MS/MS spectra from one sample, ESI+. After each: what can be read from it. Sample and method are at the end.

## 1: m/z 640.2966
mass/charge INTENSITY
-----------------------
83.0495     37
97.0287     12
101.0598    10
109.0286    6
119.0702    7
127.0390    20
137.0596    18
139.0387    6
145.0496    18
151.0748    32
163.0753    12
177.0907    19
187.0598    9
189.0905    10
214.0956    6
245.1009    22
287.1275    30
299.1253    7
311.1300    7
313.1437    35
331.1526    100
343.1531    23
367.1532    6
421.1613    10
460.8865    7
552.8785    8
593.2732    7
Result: C31H46NO13+; most likely C31H42O13 as [M+NH4]+. No structure assigned. Class: 2-arylbenzofuran flavonoids. Elutes at 4.9 min.
Peaks: 343.1531 C20H23O5+; 331.1526 C19H23O5+; 313.1437 C19H21O4+; 287.1275 C17H19O4+; 245.1009 C11H17O6+; 189.0905 C12H13O2+; 187.0598 C8H11O5+; 177.0907 C11H13O2+; 163.0753 C10H11O2+; 151.0748 C9H11O2+; 145.0496 C6H9O4+; 139.0387 C7H7O3+; 137.0596 C8H9O2+; 127.0390 C6H7O3+; 119.0702 C5H11O3+; 109.0286 C6H5O2+; 101.0598 C5H9O2+; 97.0287 C5H5O2+; 83.0495 C5H7O+

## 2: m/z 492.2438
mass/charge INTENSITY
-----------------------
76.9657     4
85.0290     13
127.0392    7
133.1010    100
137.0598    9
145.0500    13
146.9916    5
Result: C22H38NO11+; most likely C22H34O11 as [M+NH4]+. No structure assigned. Elutes at 4.9 min.
Peaks: 146.9916 C4H3O6+; 145.0500 C6H9O4+; 137.0598 C8H9O2+; 133.1010 C10H13+; 127.0392 C6H7O3+; 85.0290 C4H5O2+
Ranked candidates for C22H34O11 [M+NH4]+: CC(C)c1ccc(COC2OC(COC3OC(CO)C(O)C(O)C3O)C(O)C(O)C2O)cc1 (in silico), p=10%; CC(C)c1ccc(COC2OC(CO)C(OC3OC(CO)C(O)C(O)C3O)C(O)C2O)cc1 (in silico), p=3%; something else, p=87%

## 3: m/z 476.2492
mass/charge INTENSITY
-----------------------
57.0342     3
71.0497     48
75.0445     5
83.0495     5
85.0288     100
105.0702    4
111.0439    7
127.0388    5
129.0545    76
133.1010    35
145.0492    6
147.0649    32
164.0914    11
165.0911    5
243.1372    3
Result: Level 3: related to the [M+NH4]+ ion of 2-Phenylethyl D-rutinoside, CC1OC(OCC2OC(OCCc3ccccc3)C(O)C(O)C2O)C(O)C(O)C1O, with +C2H4 (+28.0313 Da). So [M+NH4]+ of C22H34O10. Treat the relationship as a lead only. Elutes at 5.0 min.
Peaks: 243.1372 C16H19O2+; 164.0914 C6H14NO4+; 147.0649 C6H11O4+; 145.0492 C6H9O4+; 133.1010 C10H13+; 129.0545 C6H9O3+; 127.0388 C6H7O3+; 111.0439 C6H7O2+; 105.0702 C8H9+; 85.0288 C4H5O2+; 83.0495 C5H7O+; 75.0445 C3H7O2+; 71.0497 C4H7O+; 57.0342 C3H5O+

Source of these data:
Organism or sample type: Laurus nobilis
Acquired on: Orbitrap Fusion
Study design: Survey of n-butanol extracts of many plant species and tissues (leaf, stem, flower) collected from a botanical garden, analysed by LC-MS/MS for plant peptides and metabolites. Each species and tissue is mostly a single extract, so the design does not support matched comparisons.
Material: stem
Setting: botanical garden, adult live plants
Data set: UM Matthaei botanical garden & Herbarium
